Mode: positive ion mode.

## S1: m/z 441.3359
peaks = [(62.993, 71), (81.013, 64), (81.070, 132, "C6H9+"), (95.086, 84, "C7H11+"), (107.085, 88, "C8H11+"), (109.102, 73, "C8H13+"), (121.102, 68, "C9H13+"), (133.101, 86, "C10H13+"), (145.101, 67, "C11H13+"), (149.096, 999, "C10H13O+"), (165.091, 61, "C10H13O2+"), (231.116, 65, "C18H15+"), (326.904, 65)]
Interpretation: Ion formula C29H45O3+; adduct and structure open. Likely class: Prenol lipids. Estimated probability 1.00. Eluted at 5.4 min.

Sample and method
Species: Rattus norvegicus
MS platform: Q Exactive
Preparation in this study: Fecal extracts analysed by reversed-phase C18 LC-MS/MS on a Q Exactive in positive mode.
Sample metadata: setting: chronic disruption of rhythms; treatment: control diet; material: feces
Data set: ONR Primary - Rat - fecal
Tags: ONR, Stool, metabolomics, sleep, GNPS
